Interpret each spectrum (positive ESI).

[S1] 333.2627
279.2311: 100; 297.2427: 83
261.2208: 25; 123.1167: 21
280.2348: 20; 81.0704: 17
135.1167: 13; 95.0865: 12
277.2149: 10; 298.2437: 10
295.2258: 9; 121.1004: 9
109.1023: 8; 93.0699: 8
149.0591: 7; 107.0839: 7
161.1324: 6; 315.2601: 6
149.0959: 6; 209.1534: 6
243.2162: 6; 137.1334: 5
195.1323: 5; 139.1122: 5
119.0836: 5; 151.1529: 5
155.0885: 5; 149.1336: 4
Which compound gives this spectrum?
Ion C18H37O5+, likely [M+H]+ of C18H36O5; structure open. Likely class: Fatty Acyls. tR 4.4 min.
Assigned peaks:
- 81.0704: C6H9+
- 93.0699: C7H9+
- 95.0865: C7H11+
- 121.1004: C9H13+
- 123.1167: C9H15+
- 135.1167: C10H15+ loss of C8H22O5
- 137.1334: C10H17+ loss of C8H20O5
- 139.1122: C9H15O+ loss of C9H22O4
- 149.0959: C10H13O+ loss of C8H24O4
- 161.1324: C12H17+ loss of C6H20O5
- 261.2208: C18H29O+ loss of H8O4
- 279.2311: C18H31O2+ loss of 3 H2O
- 297.2427: C18H33O3+ loss of 2 H2O

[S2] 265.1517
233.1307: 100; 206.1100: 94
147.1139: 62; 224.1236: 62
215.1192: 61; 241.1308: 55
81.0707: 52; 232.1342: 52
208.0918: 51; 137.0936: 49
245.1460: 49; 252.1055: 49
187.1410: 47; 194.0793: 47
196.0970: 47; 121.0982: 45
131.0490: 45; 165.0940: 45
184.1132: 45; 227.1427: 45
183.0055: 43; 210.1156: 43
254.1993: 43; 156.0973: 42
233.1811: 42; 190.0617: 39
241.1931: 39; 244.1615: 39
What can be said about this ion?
No annotation. tR 4.6 min.

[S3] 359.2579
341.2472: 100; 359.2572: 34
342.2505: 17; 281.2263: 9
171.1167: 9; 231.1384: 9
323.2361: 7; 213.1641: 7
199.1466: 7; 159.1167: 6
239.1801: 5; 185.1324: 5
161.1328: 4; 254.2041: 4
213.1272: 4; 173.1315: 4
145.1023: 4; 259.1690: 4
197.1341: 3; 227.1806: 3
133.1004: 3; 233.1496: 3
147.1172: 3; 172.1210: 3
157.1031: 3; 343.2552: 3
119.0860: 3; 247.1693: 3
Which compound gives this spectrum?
Ion formula C23H35O3+; adduct and structure open. Likely class: Steroids and steroid derivatives. tR 4.7 min.
Assigned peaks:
- 159.1167: C12H15+
- 161.1328: C12H17+ loss of C11H18O3
- 171.1167: C13H15+ loss of C10H20O3
- 185.1324: C14H17+ loss of C9H18O3
- 213.1272: C15H17O+ loss of C8H18O2
- 213.1641: C16H21+ loss of C7H14O3
- 231.1384: C15H19O2+ loss of C8H16O
- 239.1801: C18H23+ loss of C5H12O3
- 281.2263: C21H29+ loss of C2H6O3
- 323.2361: C23H31O+ loss of 2 H2O
- 341.2472: C23H33O2+ loss of H2O
- 359.2572: C23H35O3+ precursor

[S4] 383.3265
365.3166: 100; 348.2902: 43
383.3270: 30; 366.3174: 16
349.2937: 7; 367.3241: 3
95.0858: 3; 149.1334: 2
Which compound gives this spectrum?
Ion C22H43N2O3+, likely [M+H]+ of C22H42N2O3; structure open. tR 4.8 min.
Assigned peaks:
- 348.2902: C22H38NO2+ loss of H2O + NH3
- 365.3166: C22H41N2O2+ loss of H2O
- 383.3270: C22H43N2O3+ precursor

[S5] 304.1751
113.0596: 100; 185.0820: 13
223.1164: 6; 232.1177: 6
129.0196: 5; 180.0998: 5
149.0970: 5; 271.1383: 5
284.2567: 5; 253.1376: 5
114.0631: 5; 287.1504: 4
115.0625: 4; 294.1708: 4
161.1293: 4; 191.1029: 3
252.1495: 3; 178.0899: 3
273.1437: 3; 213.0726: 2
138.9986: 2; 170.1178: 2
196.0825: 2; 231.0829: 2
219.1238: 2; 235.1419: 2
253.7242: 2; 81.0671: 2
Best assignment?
Ion formula C14H26NO6+; adduct and structure open. Likely class: Carboxylic acids and derivatives. tR 5.1 min.
Assigned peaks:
- 113.0596: C6H9O2+ loss of C8H17NO4
- 149.0970: C10H13O+ loss of C4H13NO5
- 232.1177: C10H18NO5+ loss of C4H8O

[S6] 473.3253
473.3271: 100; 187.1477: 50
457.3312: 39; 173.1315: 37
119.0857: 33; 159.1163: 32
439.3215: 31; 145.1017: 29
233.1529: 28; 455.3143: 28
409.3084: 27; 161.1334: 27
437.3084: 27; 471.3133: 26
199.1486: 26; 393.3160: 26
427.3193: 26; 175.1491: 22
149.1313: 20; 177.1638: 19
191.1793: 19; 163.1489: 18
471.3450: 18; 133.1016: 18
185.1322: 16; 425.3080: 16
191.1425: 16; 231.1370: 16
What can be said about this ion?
Ion formula C29H45O5+; adduct and structure open. tR 5.2 min.
Assigned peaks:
- 119.0857: C9H11+
- 133.1016: C10H13+
- 145.1017: C11H13+
- 159.1163: C12H15+
- 161.1334: C12H17+
- 163.1489: C12H19+
- 173.1315: C13H17+
- 177.1638: C13H21+
- 185.1322: C14H17+
- 187.1477: C14H19+
- 191.1425: C13H19O+
- 191.1793: C14H23+
- 199.1486: C15H19+
- 231.1370: C15H19O2+
- 233.1529: C15H21O2+
- 393.3160: C28H41O+ loss of CH4O4
- 427.3193: C28H43O3+ loss of CH2O2
- 455.3143: C29H43O4+ loss of H2O
- 473.3271: C29H45O5+ precursor

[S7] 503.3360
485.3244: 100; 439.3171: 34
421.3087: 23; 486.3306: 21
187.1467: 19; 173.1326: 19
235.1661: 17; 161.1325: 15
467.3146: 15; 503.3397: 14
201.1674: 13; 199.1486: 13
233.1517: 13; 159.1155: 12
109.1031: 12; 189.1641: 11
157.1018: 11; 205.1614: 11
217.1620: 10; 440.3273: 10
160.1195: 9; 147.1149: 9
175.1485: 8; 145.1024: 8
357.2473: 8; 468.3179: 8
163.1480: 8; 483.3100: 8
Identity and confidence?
Ion formula C30H47O6+; adduct and structure open. This ion alone may not settle the call. tR 5.2 min.
Assigned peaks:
- 157.1018: C12H13+
- 161.1325: C12H17+
- 163.1480: C12H19+
- 173.1326: C13H17+
- 175.1485: C13H19+
- 189.1641: C14H21+
- 199.1486: C15H19+
- 421.3087: C29H41O2+ loss of CH6O4
- 440.3273: C29H44O3+•
- 467.3146: C30H43O4+ loss of 2 H2O
- 485.3244: C30H45O5+ loss of H2O
- 503.3397: C30H47O6+ precursor

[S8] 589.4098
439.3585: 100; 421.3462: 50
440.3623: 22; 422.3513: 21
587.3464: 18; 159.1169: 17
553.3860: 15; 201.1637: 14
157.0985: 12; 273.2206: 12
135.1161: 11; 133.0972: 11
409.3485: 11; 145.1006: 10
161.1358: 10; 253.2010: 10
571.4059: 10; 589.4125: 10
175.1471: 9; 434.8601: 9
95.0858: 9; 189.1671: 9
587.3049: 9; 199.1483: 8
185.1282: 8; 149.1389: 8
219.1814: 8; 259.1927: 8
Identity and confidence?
Ion formula C35H57O7+; adduct and structure open. tR 5.7 min.
Assigned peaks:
- 95.0858: C7H11+
- 135.1161: C10H15+
- 145.1006: C11H13+
- 159.1169: C12H15+
- 175.1471: C13H19+
- 199.1483: C15H19+
- 201.1637: C15H21+
- 273.2206: C19H29O+
- 421.3462: C30H45O+ loss of C5H12O6
- 439.3585: C30H47O2+ loss of C5H10O5
- 589.4125: C35H57O7+ precursor

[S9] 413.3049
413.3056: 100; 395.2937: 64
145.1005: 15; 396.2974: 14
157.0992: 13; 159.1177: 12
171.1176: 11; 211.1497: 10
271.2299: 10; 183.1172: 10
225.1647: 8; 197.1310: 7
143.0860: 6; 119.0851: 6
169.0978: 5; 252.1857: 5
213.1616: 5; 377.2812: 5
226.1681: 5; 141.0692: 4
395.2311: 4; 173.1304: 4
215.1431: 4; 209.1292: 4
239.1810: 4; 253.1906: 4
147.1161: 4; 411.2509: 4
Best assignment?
Ion formula C27H41O3+; adduct and structure open. Likely class: Steroids and steroid derivatives. tR 5.7 min.
Assigned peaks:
- 119.0851: C9H11+
- 141.0692: C11H9+
- 143.0860: C11H11+
- 145.1005: C11H13+
- 147.1161: C11H15+
- 159.1177: C12H15+
- 171.1176: C13H15+
- 183.1172: C14H15+
- 215.1431: C15H19O+ loss of C12H22O2
- 225.1647: C17H21+ loss of C10H20O3
- 395.2937: C27H39O2+ loss of H2O
- 413.3056: C27H41O3+ precursor
Chance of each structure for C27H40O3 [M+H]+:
- Calcipotriol, C=C1C(=CC=C2CCCC3(C)C2CCC3C(C)C=CC(O)C2CC2)CC(O)CC1O (0.25)
- C=C1C(=CC=C2CCCC3(C)C2CCC3C(C)C=CC=CCCO)CC(O)CC1O (0.06)
- 5alpha,8alpha-Epidioxycholesta-6,9(11),22-trien-3beta-ol, CC(C)CC=CC(C)C1CCC2C34C=CC5(CC(O)CCC5(C)C3=CCC12C)OO4 (0.06)
- something else (0.63)

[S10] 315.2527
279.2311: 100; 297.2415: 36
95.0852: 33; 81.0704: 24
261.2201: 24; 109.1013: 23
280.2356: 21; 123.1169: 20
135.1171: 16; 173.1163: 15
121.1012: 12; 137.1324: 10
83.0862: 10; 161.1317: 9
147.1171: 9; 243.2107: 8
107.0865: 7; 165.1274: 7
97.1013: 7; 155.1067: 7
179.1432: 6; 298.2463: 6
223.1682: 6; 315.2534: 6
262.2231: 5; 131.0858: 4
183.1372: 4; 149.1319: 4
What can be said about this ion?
Ion formula C18H35O4+; adduct and structure open. tR 5.8 min.
Assigned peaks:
- 81.0704: C6H9+
- 83.0862: C6H11+
- 95.0852: C7H11+
- 97.1013: C7H13+
- 107.0865: C8H11+
- 109.1013: C8H13+
- 121.1012: C9H13+ loss of C9H22O4
- 123.1169: C9H15+ loss of C9H20O4
- 131.0858: C10H11+ loss of C8H24O4
- 135.1171: C10H15+ loss of C8H20O4
- 137.1324: C10H17+ loss of C8H18O4
- 147.1171: C11H15+ loss of C7H20O4
- 149.1319: C11H17+ loss of C7H18O4
- 155.1067: C9H15O2+ loss of C9H20O2
- 161.1317: C12H17+ loss of C6H18O4
- 165.1274: C11H17O+ loss of C7H18O3
- 173.1163: C9H17O3+ loss of C9H18O
- 183.1372: C11H19O2+ loss of C7H16O2
- 243.2107: C18H27+ loss of H8O4
- 279.2311: C18H31O2+ loss of 2 H2O
- 297.2415: C18H33O3+ loss of H2O
- 315.2534: C18H35O4+ precursor

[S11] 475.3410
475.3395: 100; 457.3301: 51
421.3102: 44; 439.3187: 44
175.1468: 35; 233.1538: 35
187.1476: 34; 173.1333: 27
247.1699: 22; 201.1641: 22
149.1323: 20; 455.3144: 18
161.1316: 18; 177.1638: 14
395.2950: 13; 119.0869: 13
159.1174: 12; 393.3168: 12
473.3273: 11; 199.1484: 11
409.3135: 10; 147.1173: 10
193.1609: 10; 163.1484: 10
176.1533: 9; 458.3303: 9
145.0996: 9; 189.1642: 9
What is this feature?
Ion C29H47O5+, likely [M+H]+ of C29H46O5; structure open. tR 5.8 min.
Assigned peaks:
- 147.1173: C11H15+
- 149.1323: C11H17+
- 159.1174: C12H15+
- 161.1316: C12H17+
- 163.1484: C12H19+
- 173.1333: C13H17+
- 177.1638: C13H21+
- 187.1476: C14H19+
- 189.1642: C14H21+
- 199.1484: C15H19+
- 201.1641: C15H21+
- 233.1538: C15H21O2+
- 247.1699: C16H23O2+
- 395.2950: C27H39O2+ loss of C2H8O3
- 421.3102: C29H41O2+ loss of 3 H2O
- 457.3301: C29H45O4+ loss of H2O
- 475.3395: C29H47O5+ precursor

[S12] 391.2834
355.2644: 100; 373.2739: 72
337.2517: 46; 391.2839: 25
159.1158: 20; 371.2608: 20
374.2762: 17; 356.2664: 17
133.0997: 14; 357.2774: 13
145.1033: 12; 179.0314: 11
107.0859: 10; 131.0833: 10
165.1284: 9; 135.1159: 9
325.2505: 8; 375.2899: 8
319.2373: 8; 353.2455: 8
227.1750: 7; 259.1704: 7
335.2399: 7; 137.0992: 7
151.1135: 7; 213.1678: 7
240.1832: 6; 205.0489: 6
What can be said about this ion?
Ion formula C24H39O4+; adduct and structure open. tR 5.8 min.
Assigned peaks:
- 107.0859: C8H11+
- 135.1159: C10H15+
- 159.1158: C12H15+
- 337.2517: C24H33O+ loss of 3 H2O
- 355.2644: C24H35O2+ loss of 2 H2O
- 373.2739: C24H37O3+ loss of H2O
- 391.2839: C24H39O4+ precursor

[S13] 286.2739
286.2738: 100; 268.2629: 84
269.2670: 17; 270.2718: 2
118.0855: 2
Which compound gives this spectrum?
Ion C17H36NO2+, likely [M+H]+ of C17H35NO2; structure open. tR 6.0 min.
Assigned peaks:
- 268.2629: C17H34NO+ loss of H2O
- 286.2738: C17H36NO2+ precursor

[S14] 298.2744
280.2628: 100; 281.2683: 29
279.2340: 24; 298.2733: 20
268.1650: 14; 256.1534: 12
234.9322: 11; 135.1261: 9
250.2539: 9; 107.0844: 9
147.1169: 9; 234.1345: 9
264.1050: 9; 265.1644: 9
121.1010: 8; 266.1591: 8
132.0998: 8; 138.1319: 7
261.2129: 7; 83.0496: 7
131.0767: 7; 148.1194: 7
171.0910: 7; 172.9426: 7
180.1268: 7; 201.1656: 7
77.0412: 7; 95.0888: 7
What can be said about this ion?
Ion formula C18H36NO2+; adduct and structure open. tR 6.2 min.
Assigned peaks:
- 83.0496: C5H7O+
- 121.1010: C9H13+ loss of C9H23NO2
- 147.1169: C11H15+ loss of C7H21NO2
- 280.2628: C18H34NO+ loss of H2O
- 298.2733: C18H36NO2+ precursor

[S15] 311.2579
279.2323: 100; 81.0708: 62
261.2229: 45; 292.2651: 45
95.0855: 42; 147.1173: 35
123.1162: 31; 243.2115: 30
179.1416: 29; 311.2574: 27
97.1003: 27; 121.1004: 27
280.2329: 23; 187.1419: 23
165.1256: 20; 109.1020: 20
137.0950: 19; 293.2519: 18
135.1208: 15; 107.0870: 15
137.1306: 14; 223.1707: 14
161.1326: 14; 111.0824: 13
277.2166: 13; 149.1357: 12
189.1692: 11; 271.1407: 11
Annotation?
Ion formula C19H35O3+; adduct and structure open. tR 6.2 min.
Assigned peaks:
- 81.0708: C6H9+
- 95.0855: C7H11+
- 97.1003: C7H13+
- 109.1020: C8H13+
- 121.1004: C9H13+ loss of C10H22O3
- 123.1162: C9H15+ loss of C10H20O3
- 147.1173: C11H15+ loss of C8H20O3
- 161.1326: C12H17+ loss of C7H18O3
- 243.2115: C18H27+ loss of CH8O3
- 277.2166: C18H29O2+ loss of CH6O
- 279.2323: C18H31O2+ loss of CH4O
- 311.2574: C19H35O3+ precursor

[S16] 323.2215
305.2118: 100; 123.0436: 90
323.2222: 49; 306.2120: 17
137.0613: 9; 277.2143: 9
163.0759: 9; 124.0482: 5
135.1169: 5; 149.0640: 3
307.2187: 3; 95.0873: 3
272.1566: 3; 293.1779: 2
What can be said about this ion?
Ion C19H31O4+, likely [M+H]+ of C19H30O4; structure open. tR 6.3 min.
Assigned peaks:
- 123.0436: C7H7O2+
- 135.1169: C10H15+ loss of C9H16O4
- 163.0759: C10H11O2+ loss of C9H20O2
- 305.2118: C19H29O3+ loss of H2O
- 323.2222: C19H31O4+ precursor
Chance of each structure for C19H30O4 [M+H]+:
- O=C(O)CCCCCCCCCCCCc1cc(O)cc(O)c1 (in silico) (0.17)
- something else (0.83)

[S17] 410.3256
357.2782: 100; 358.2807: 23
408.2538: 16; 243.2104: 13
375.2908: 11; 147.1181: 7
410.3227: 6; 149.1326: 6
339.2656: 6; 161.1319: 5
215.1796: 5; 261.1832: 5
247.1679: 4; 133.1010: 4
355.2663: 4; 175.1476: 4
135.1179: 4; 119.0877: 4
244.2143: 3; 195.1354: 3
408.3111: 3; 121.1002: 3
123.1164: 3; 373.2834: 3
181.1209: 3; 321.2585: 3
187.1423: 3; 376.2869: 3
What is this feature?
Ion formula C24H44NO4+; adduct and structure open. tR 6.4 min.
Assigned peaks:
- 133.1010: C10H13+
- 149.1326: C11H17+
- 161.1319: C12H17+
- 175.1476: C13H19+
- 215.1796: C16H23+ loss of C8H21NO4
- 357.2782: C24H37O2+ loss of 2 H2O + NH3
- 410.3227: C24H44NO4+ precursor
Chance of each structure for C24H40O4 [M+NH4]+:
- Deoxycholic acid, CC(CCC(=O)O)C1CCC2C3CCC4CC(O)CCC4(C)C3CC(O)C12C (0.07)
- ChenoDeoxyCholic acid, CC(CCC(=O)O)C1CCC2C3C(O)CC4CC(O)CCC4(C)C3CCC12C (0.06)
- Hyodeoxycholic acid, CC(CCC(=O)O)C1CCC2C3CC(O)C4CC(O)CCC4(C)C3CCC12C (0.04)
- something else (0.83)

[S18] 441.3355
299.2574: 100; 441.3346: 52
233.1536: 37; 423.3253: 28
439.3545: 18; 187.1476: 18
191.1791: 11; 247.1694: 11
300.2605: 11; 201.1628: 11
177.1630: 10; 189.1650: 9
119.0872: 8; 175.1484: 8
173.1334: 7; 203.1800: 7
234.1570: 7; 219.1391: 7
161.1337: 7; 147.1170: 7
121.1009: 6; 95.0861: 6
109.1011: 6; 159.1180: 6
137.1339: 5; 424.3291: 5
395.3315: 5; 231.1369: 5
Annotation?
Ion formula C29H45O3+; adduct and structure open. tR 6.5 min.
Assigned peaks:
- 95.0861: C7H11+
- 109.1011: C8H13+
- 121.1009: C9H13+
- 147.1170: C11H15+
- 173.1334: C13H17+
- 175.1484: C13H19+
- 177.1630: C13H21+
- 187.1476: C14H19+
- 191.1791: C14H23+
- 203.1800: C15H23+
- 233.1536: C15H21O2+
- 247.1694: C16H23O2+ loss of C13H22O
- 299.2574: C18H35O3+ loss of C11H10
- 395.3315: C28H43O+ loss of CH2O2
- 423.3253: C29H43O2+ loss of H2O
- 441.3346: C29H45O3+ precursor

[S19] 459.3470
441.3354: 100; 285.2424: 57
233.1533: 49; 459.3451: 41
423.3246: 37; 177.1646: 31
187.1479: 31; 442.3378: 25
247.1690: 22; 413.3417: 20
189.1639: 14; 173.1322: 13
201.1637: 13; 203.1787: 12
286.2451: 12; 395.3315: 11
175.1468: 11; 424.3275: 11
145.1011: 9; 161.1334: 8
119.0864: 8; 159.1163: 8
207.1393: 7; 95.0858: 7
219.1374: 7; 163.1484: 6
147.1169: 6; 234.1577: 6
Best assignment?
Ion formula C29H47O4+; adduct and structure open. Likely class: Prenol lipids. tR 6.5 min.
Assigned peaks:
- 95.0858: C7H11+
- 119.0864: C9H11+
- 145.1011: C11H13+
- 147.1169: C11H15+
- 159.1163: C12H15+
- 161.1334: C12H17+
- 163.1484: C12H19+
- 173.1322: C13H17+
- 177.1646: C13H21+
- 187.1479: C14H19+
- 189.1639: C14H21+
- 201.1637: C15H21+
- 203.1787: C15H23+
- 219.1374: C14H19O2+
- 233.1533: C15H21O2+
- 247.1690: C16H23O2+
- 285.2424: C17H33O3+ loss of C12H14O
- 395.3315: C28H43O+ loss of CH2O2 + H2O
- 413.3417: C28H45O2+ loss of CH2O2
- 423.3246: C29H43O2+ loss of 2 H2O
- 441.3354: C29H45O3+ loss of H2O
- 459.3451: C29H47O4+ precursor

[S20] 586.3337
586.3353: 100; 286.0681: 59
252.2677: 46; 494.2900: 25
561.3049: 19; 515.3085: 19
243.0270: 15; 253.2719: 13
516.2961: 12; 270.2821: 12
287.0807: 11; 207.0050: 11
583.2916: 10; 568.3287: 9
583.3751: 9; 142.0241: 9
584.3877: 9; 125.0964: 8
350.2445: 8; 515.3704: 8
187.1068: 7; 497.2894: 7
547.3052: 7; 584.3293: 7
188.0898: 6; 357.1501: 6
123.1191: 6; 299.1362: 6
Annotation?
No confident match or formula. tR 6.8 min.

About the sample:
Species: Mus musculus
Acquired on: maXis
Run details: treatment: poly I:C, no Streptococcus; material: cecum
Data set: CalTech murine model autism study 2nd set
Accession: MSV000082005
